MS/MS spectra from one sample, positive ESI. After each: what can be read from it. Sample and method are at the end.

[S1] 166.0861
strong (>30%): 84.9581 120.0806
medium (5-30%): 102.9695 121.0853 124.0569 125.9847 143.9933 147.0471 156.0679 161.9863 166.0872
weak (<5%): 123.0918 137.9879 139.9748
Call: Ion C9H12NO2+, likely [M+H]+ of C9H11NO2; structure open. Elutes at 38 s.
Ranked candidates for C9H11NO2 [M+H]+: Phenylalanine, NC(Cc1ccccc1)C(=O)O 0.10; something else 0.90
Annotated peaks: 166.0872 precursor; 120.0806 C8H10N+ (CH2O2 lost)

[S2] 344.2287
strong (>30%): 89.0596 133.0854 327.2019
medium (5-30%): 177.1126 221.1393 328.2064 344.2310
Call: Best structure, with high confidence: heptaethylene glycol, OCCOCCOCCOCCOCCOCCOCCO (C14H30O8, [M+NH4]+). Likely class: Organooxygen compounds. Elutes at 140 s.
Ranked candidates for C14H30O8 [M+NH4]+: heptaethylene glycol, OCCOCCOCCOCCOCCOCCOCCO 0.97; something else 0.03
Annotated peaks: 344.2310 precursor; 327.2019 C14H31O8+ (NH3 lost); 177.1126 C8H17O4+ from *CCOCCOCCOCCO; 133.0854 C6H13O3+ from *CCOCCOCCO; 89.0596 C4H9O2+ from *CCOCCO

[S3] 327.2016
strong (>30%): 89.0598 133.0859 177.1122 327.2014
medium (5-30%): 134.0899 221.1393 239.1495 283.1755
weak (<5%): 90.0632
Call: Composition C14H31O8+; not identified further. Likely class: Organooxygen compounds. Elutes at 141 s.
Annotated peaks: 327.2014 precursor; 283.1755 C12H27O7+ (C2H4O lost); 239.1495 C10H23O6+ (C4H8O2 lost); 221.1393 C10H21O5+; 177.1122 C8H17O4+; 133.0859 C6H13O3+; 89.0598 C4H9O2+

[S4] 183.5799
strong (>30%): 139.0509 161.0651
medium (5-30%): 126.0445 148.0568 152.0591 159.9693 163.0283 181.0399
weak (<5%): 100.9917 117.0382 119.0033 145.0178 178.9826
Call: Unknown. Elutes at 142 s.

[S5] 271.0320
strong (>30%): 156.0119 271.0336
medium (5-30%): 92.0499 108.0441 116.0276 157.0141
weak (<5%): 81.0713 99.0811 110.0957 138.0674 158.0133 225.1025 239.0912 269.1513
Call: Formula C9H10N4O2S2, ion [M+H]+. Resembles sulfamethizole (O=S(=O)(Nc1nnc(C)s1)c1ccc(N)cc1) but not peak for peak; possibly an isomer. Class: Benzenoids / Benzene and substituted derivatives. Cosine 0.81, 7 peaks. Elutes at 148 s.
Annotated peaks: 271.0336 precursor; 156.0119 C6H6NO2S+; 116.0276 C3H6N3S+; 108.0441 C6H6NO+; 92.0499 C6H6N+

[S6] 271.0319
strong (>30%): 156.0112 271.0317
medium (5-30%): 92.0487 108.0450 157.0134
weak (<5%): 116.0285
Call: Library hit: sulfamethizole; C9H10N4O2S2; [M+H]+; Cc1nnc(NS(=O)(=O)c2ccc(N)cc2)s1. (Benzenoids > Benzene and substituted derivatives). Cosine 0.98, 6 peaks. Elutes at 149 s.
Annotated peaks: 271.0317 precursor; 156.0112 C6H6NO2S+ from *S(=O)(=O)c1ccc(N)cc1; 116.0285 C3H6N3S+; 108.0450 C6H6NO+; 92.0487 C6H6N+ from *c1ccc(N)cc1

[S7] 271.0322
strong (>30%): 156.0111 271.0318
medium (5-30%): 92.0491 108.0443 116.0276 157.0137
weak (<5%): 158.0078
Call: C9H10N4O2S2, seen as [M+H]+. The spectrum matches sulfamethizole, c1(S(=O)(=O)Nc2nnc(C)s2)ccc(N)cc1 (MSI level 2). Belongs to Benzene and substituted derivatives. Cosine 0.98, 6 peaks. Elutes at 150 s.
Annotated peaks: 271.0318 precursor; 156.0111 C6H6NO2S+ from *S(=O)(=O)c1ccc(N)cc1; 116.0276 C3H6N3S+; 108.0443 C6H6NO+; 92.0491 C6H6N+ from *c1ccc(N)cc1

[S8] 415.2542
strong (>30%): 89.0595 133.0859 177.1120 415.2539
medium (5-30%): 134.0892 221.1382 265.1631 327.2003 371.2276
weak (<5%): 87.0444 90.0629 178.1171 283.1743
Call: Level 2: Nonaethylene glycol | C18H38O10 | [M+H]+ | OCCOCCOCCOCCOCCOCCOCCOCCOCCO. (Organooxygen compounds). Elutes at 156 s.
Annotated peaks: 415.2539 precursor; 371.2276 C16H35O9+ (C2H4O lost); 327.2003 C14H31O8+ from *OCCOCCOCCOCCOCCOCCOCCO; 283.1743 C12H27O7+ from *OCCOCCOCCOCCOCCOCCO; 265.1631 C12H25O6+ from *CCOCCOCCOCCOCCOCCO; 221.1382 C10H21O5+ from *CCOCCOCCOCCOCCO; 177.1120 C8H17O4+ from *CCOCCOCCOCCO; 133.0859 C6H13O3+ from *CCOCCOCCO; 89.0595 C4H9O2+ from *CCOCCO; 87.0444 C4H7O2+

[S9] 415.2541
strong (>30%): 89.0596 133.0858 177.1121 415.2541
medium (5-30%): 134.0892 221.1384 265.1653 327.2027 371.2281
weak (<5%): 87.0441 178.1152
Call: [M+H]+, C18H38O10, OCCOCCOCCOCCOCCOCCOCCOCCOCCO, Nonaethylene glycol [level 2]. Class: Organic oxygen compounds > Organooxygen compounds. Elutes at 157 s.
Annotated peaks: 415.2541 precursor; 371.2281 C16H35O9+ (C2H4O lost); 327.2027 C14H31O8+ from *OCCOCCOCCOCCOCCOCCOCCO; 265.1653 C12H25O6+ from *CCOCCOCCOCCOCCOCCO; 221.1384 C10H21O5+ from *CCOCCOCCOCCOCCO; 177.1121 C8H17O4+ from *CCOCCOCCOCCO; 133.0858 C6H13O3+ from *CCOCCOCCO; 89.0596 C4H9O2+ from *CCOCCO; 87.0441 C4H7O2+

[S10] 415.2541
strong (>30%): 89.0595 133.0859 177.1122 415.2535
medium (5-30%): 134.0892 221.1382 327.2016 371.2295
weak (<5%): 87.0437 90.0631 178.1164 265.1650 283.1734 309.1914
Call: Neutral formula C18H38O10 ([M+H]+); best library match Nonaethylene glycol, SMILES OCCOCCOCCOCCOCCOCCOCCOCCOCCO. Belongs to Organooxygen compounds. Elutes at 158 s.
Annotated peaks: 415.2535 precursor; 371.2295 C16H35O9+ (C2H4O lost); 327.2016 C14H31O8+ from *OCCOCCOCCOCCOCCOCCOCCO; 309.1914 C14H29O7+ from *CCOCCOCCOCCOCCOCCOCCO; 283.1734 C12H27O7+ from *OCCOCCOCCOCCOCCOCCO; 265.1650 C12H25O6+ from *CCOCCOCCOCCOCCOCCO; 221.1382 C10H21O5+ from *CCOCCOCCOCCOCCO; 177.1122 C8H17O4+ from *CCOCCOCCOCCO; 133.0859 C6H13O3+ from *CCOCCOCCO; 89.0595 C4H9O2+ from *CCOCCO; 87.0437 C4H7O2+

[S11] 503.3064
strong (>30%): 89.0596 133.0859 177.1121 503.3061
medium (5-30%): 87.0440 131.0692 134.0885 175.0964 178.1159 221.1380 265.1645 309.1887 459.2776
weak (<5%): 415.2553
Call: Putatively undecaethylene glycol (C22H46O12, [M+H]+): C(COCCOCCOCCOCCOCCO)OCCOCCOCCOCCOCCO. Class: Organic oxygen compounds > Organooxygen compounds. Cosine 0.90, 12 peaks. Elutes at 167 s.
Annotated peaks: 503.3061 precursor; 265.1645 C12H25O6+ from *CCOCCOCCOCCOCCOCCO; 221.1380 C10H21O5+ from *CCOCCOCCOCCOCCO; 177.1121 C8H17O4+ from *CCOCCOCCOCCO; 175.0964 C8H15O4+; 133.0859 C6H13O3+ from *CCOCCOCCO; 131.0692 C6H11O3+; 89.0596 C4H9O2+ from *CCOCCO; 87.0440 C4H7O2+

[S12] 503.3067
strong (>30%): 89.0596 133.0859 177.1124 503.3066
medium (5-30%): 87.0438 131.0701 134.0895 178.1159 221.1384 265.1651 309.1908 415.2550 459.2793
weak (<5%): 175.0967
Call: Putatively undecaethylene glycol (C22H46O12, [M+H]+): OCCOCCOCCOCCOCCOCCOCCOCCOCCOCCOCCO. Class: Organic oxygen compounds > Organooxygen compounds. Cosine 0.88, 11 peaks. Elutes at 168 s.
Annotated peaks: 503.3066 precursor; 265.1651 C12H25O6+ from *CCOCCOCCOCCOCCOCCO; 221.1384 C10H21O5+ from *CCOCCOCCOCCOCCO; 177.1124 C8H17O4+ from *CCOCCOCCOCCO; 175.0967 C8H15O4+; 133.0859 C6H13O3+ from *CCOCCOCCO; 131.0701 C6H11O3+; 89.0596 C4H9O2+ from *CCOCCO; 87.0438 C4H7O2+

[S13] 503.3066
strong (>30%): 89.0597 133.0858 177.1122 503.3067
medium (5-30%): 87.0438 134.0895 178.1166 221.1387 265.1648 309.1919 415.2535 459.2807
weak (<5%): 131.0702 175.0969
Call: [M+H]+, C22H46O12, OCCOCCOCCOCCOCCOCCOCCOCCOCCOCCOCCO, undecaethylene glycol [level 2] A positional isomer or stereoisomer could give the same spectrum. Class: Organic oxygen compounds > Organooxygen compounds. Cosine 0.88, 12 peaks. Elutes at 169 s.
Annotated peaks: 503.3067 precursor; 459.2807 C20H43O11+ (C2H4O lost); 265.1648 C12H25O6+ from *CCOCCOCCOCCOCCOCCO; 221.1387 C10H21O5+ from *CCOCCOCCOCCOCCO; 177.1122 C8H17O4+ from *CCOCCOCCOCCO; 175.0969 C8H15O4+; 133.0858 C6H13O3+ from *CCOCCOCCO; 131.0702 C6H11O3+; 89.0597 C4H9O2+ from *CCOCCO; 87.0438 C4H7O2+

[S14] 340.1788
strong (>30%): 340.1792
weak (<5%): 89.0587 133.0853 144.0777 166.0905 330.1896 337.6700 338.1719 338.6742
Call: Not annotated. Elutes at 183 s.

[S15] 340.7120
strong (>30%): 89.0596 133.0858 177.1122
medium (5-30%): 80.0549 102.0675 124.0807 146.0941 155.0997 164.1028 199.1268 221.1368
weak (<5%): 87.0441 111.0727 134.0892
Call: No confident match or formula. Elutes at 186 s.

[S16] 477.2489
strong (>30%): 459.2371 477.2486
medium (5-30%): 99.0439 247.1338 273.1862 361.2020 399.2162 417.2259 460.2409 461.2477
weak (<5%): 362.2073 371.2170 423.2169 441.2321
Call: Ion C26H37O8+, likely [M+H]+ of C26H36O8; structure open. Elutes at 200 s.
Annotated peaks: 477.2486 precursor; 459.2371 C26H35O7+ (H2O lost); 423.2169 C26H31O5+ (3 H2O lost); 417.2259 C24H33O6+ (C2H4O2 lost); 399.2162 C24H31O5+ (C2H6O3 lost); 361.2020 C21H29O5+; 273.1862 C18H25O2+; 247.1338 C15H19O3+; 99.0439 C5H7O2+

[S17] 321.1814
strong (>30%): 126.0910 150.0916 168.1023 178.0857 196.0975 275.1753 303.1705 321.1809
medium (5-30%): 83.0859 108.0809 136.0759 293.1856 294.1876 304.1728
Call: Ion C17H25N2O4+, likely [M+H]+ of C17H24N2O4; structure open. Elutes at 209 s.
Annotated peaks: 321.1809 precursor; 303.1705 C17H23N2O3+ (H2O lost); 293.1856 C16H25N2O3+ (CO lost); 275.1753 C16H23N2O2+ (CH2O2 lost); 196.0975 C10H14NO3+; 178.0857 C10H12NO2+; 168.1023 C9H14NO2+; 150.0916 C9H12NO+; 136.0759 C8H10NO+; 126.0910 C7H12NO+; 108.0809 C7H10N+; 83.0859 C6H11+

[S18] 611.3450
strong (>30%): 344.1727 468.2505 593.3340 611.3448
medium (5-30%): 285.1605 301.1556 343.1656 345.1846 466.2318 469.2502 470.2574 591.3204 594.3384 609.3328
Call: Ion C33H47N4O7+, likely [M+H]+ of C33H46N4O7; structure open. Likely class: Tetrapyrroles and derivatives. Elutes at 214 s.
Ranked candidates for C33H46N4O7 [M+H]+: CCC1C(C=C2NC(Cc3[nH]c(CC4NC(=O)C(C(C)O)=C4C)c(C)c3CCC(=O)O)=C(CCC(=O)O)C2C)NC(=O)C1C 0.06; CC=C1C(O)NC(Cc2[nH]c(C=c3[nH]c(=C(O)C4NC(=O)C(C)C4CC)c(C)c3CCC(=O)O)c(CCC(=O)O)c2C)C1C 0.06; something else 0.88
Annotated peaks: 611.3448 precursor; 593.3340 C33H45N4O6+ (H2O lost); 469.2502 C30H33N2O3+; 466.2318 C26H32N3O5+; 345.1846 C24H25O2+; 344.1727 C19H24N2O4+•; 343.1656 C19H23N2O4+; 301.1556 C17H21N2O3+; 285.1605 C17H21N2O2+

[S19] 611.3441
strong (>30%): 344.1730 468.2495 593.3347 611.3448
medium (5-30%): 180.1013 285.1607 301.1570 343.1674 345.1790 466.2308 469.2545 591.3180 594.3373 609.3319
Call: Ion C33H47N4O7+, likely [M+H]+ of C33H46N4O7; structure open. Likely class: Tetrapyrroles and derivatives. Elutes at 215 s.
Ranked candidates for C33H46N4O7 [M+H]+: CCC1C(C=C2NC(Cc3[nH]c(CC4NC(=O)C(C(C)O)=C4C)c(C)c3CCC(=O)O)=C(CCC(=O)O)C2C)NC(=O)C1C 0.06; CC=C1C(O)NC(Cc2[nH]c(C=c3[nH]c(=C(O)C4NC(=O)C(C)C4CC)c(C)c3CCC(=O)O)c(CCC(=O)O)c2C)C1C 0.06; something else 0.88
Annotated peaks: 611.3448 precursor; 593.3347 C33H45N4O6+ (H2O lost); 468.2495 C26H34N3O5+; 466.2308 C26H32N3O5+; 344.1730 C19H24N2O4+•; 285.1607 C17H21N2O2+; 180.1013 C10H14NO2+

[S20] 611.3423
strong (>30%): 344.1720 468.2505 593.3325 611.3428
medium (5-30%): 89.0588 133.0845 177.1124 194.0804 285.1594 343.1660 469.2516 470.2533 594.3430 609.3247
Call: Ion C33H47N4O7+, likely [M+H]+ of C33H46N4O7; structure open. Likely class: Tetrapyrroles and derivatives. Elutes at 218 s.
Annotated peaks: 611.3428 precursor; 594.3430 C33H46N4O6+•; 593.3325 C33H45N4O6+ (H2O lost); 344.1720 C16H26NO7+; 343.1660 C19H23N2O4+; 285.1594 C17H21N2O2+; 194.0804 C10H12NO3+

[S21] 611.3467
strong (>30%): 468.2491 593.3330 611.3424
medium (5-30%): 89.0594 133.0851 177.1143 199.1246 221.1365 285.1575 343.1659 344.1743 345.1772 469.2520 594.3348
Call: Ion C33H47N4O7+, likely [M+H]+ of C33H46N4O7; structure open. Likely class: Tetrapyrroles and derivatives. Elutes at 218 s.
Annotated peaks: 611.3424 precursor; 593.3330 C33H45N4O6+ (H2O lost); 468.2491 C26H34N3O5+; 344.1743 C22H22N3O+; 343.1659 C19H23N2O4+; 285.1575 C14H23NO5+•

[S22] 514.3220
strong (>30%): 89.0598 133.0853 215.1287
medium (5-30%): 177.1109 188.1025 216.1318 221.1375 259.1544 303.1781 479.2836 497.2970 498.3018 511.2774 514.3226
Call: Ion C23H48NO11+, likely [M+NH4]+ of C23H44O11; structure open. Elutes at 227 s.
Ranked candidates for C23H44O11 [M+NH4]+: O=C(O)CCCCCCCC(=O)OCCOCCOCCOCCOCCOCCOCCO (in silico) 0.20; something else 0.80
Annotated peaks: 514.3226 precursor; 497.2970 C23H45O11+ (NH3 lost); 479.2836 C23H43O10+ (H2O + NH3 lost); 259.1544 C13H23O5+; 221.1375 C10H21O5+; 215.1287 C11H19O4+; 177.1109 C8H17O4+; 133.0853 C6H13O3+; 89.0598 C4H9O2+

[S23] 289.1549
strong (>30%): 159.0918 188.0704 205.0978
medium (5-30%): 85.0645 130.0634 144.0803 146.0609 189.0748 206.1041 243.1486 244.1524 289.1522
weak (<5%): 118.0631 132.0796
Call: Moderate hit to Trp-C5:0, CCCCC(=O)NC(Cc1c[nH]c2ccccc12)C(=O)O; C16H20N2O3 as [M+H]+. The formula is firmer than the structure. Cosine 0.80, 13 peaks. Elutes at 228 s.
Annotated peaks: 289.1522 precursor; 243.1486 C15H19N2O+ (CH2O2 lost); 205.0978 C11H13N2O2+ (C5H8O lost); 188.0704 C11H10NO2+; 159.0918 C10H11N2+; 146.0609 C9H8NO+; 144.0803 C10H10N+; 85.0645 C5H9O+

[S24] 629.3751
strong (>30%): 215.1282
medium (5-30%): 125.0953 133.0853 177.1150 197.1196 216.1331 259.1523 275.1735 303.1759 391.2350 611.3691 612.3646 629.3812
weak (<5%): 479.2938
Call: Ion C29H57O14+, likely [M+H]+ of C29H56O14; structure open. Elutes at 235 s.
Ranked candidates for C29H56O14 [M+H]+: O=C(O)CCCCCCCC(=O)OCCOCCOCCOCCOCCOCCOCCOCCOCCOCCO (in silico) 0.20; something else 0.80
Annotated peaks: 629.3812 precursor; 391.2350 C19H35O8+; 303.1759 C22H23O+; 259.1523 C13H23O5+; 215.1282 C11H19O4+; 133.0853 C6H13O3+; 125.0953 C8H13O+

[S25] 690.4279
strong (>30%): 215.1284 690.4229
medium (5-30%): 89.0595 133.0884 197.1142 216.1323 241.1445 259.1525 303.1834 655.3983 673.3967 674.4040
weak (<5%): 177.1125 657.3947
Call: Ion C31H64NO15+, likely [M+NH4]+ of C31H60O15; structure open. Elutes at 237 s.
Ranked candidates for C31H60O15 [M+NH4]+: O=C(O)CCCCCCCC(=O)OCCOCCOCCOCCOCCOCCOCCOCCOCCOCCOCCO (in silico) 0.19; something else 0.81
Annotated peaks: 690.4229 precursor; 673.3967 C31H61O15+ (NH3 lost); 259.1525 C13H23O5+; 241.1445 C13H21O4+; 215.1284 C11H19O4+; 177.1125 C8H17O4+; 89.0595 C4H9O2+

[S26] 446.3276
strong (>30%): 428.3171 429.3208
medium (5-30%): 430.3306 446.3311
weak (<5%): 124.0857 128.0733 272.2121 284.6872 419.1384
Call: Best ion formula, uncertain: C27H44NO4+. Likely class: Steroids and steroid derivatives. Elutes at 237 s.
Annotated peaks: 446.3311 precursor; 428.3171 C27H42NO3+ (H2O lost)

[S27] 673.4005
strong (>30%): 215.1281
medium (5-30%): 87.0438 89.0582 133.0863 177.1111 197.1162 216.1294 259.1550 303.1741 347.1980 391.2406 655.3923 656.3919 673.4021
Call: Ion C31H61O15+, likely [M+H]+ of C31H60O15; structure open. Elutes at 238 s.
Ranked candidates for C31H60O15 [M+H]+: O=C(O)CCCCCCCC(=O)OCCOCCOCCOCCOCCOCCOCCOCCOCCOCCOCCO (in silico) 0.22; something else 0.78
Annotated peaks: 673.4021 precursor; 655.3923 C31H59O14+ (H2O lost); 303.1741 C22H23O+; 259.1550 C13H23O5+; 215.1281 C11H19O4+; 197.1162 C11H17O3+; 177.1111 C8H17O4+; 133.0863 C6H13O3+; 87.0438 C4H7O2+

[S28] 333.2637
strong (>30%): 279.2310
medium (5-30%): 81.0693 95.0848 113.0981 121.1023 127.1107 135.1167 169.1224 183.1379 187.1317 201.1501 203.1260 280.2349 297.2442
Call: Ion C18H37O5+, likely [M+H]+ of C18H36O5; structure open. Likely class: Fatty Acyls. Elutes at 286 s.
Ranked candidates for C18H36O5 [M+H]+: 10,11,12-trihydroxyoctadecanoic acid, CCCCCCC(O)C(O)C(O)CCCCCCCCC(=O)O 0.09; 9,11,12-trihydroxyoctadecanoic acid, CCCCCCC(O)C(O)CC(O)CCCCCCCC(=O)O 0.04; 9,10,12-trihydroxyoctadecanoic acid, CCCCCCC(O)CC(O)C(O)CCCCCCCC(=O)O 0.04; Isophloionolic acid, O=C(O)CCCCCCCC(O)C(O)CCCCCCCCO 0.03; something else 0.80
Annotated peaks: 279.2310 C18H31O2+ (3 H2O lost); 187.1317 C10H19O3+; 183.1379 C11H19O2+; 169.1224 C10H17O2+; 135.1167 C10H15+; 127.1107 C8H15O+; 95.0848 C7H11+; 81.0693 C6H9+

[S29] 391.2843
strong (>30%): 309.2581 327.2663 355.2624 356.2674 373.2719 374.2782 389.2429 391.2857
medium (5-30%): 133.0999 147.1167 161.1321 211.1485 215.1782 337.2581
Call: Tentative: 12-Ketolithocholic acid (C24H38O4, [M+H]+), CC(CCC(=O)O)C1CCC2C3CCC4CC(O)CCC4(C)C3CC(=O)C12C, or a close isomer. Class: Steroids and steroid derivatives. Elutes at 293 s.
Annotated peaks: 391.2857 precursor; 373.2719 C24H37O3+ (H2O lost); 355.2624 C24H35O2+ (2 H2O lost); 327.2663 C23H35O+ (CH2O2 + H2O lost); 309.2581 C23H33+ (CH6O4 lost); 215.1782 C16H23+; 211.1485 C16H19+; 161.1321 C12H17+; 147.1167 C11H15+

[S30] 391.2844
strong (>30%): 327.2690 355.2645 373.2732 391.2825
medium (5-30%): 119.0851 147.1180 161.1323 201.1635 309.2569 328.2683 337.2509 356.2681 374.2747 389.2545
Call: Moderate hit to 12-Ketolithocholic acid, CC(CCC(=O)O)C1CCC2C3CCC4CC(O)CCC4(C)C3CC(=O)C12C; C24H38O4 as [M+H]+. The formula is firmer than the structure. The spectrum does not separate it from 3a,7k-chenodeoxy-cholic-acid (CC(CCC(=O)O)C1CCC2C3C(=O)CC4CC(O)CCC4(C)C3CCC12C). Class: Steroids and steroid derivatives. Elutes at 294 s.
Annotated peaks: 391.2825 precursor; 373.2732 C24H37O3+ (H2O lost); 355.2645 C24H35O2+ (2 H2O lost); 337.2509 C24H33O+ (3 H2O lost); 327.2690 C23H35O+ (CH2O2 + H2O lost); 309.2569 C23H33+ (CH6O4 lost); 201.1635 C15H21+; 161.1323 C12H17+; 119.0851 C9H11+

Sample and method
Sample origin: Homo sapiens
MS platform: maXis
Study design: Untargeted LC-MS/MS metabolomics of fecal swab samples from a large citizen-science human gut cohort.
Clinical group: healthy
Extract: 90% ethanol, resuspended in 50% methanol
Material: feces
Study: AmericanGut3K dataset
Keywords: Fecal
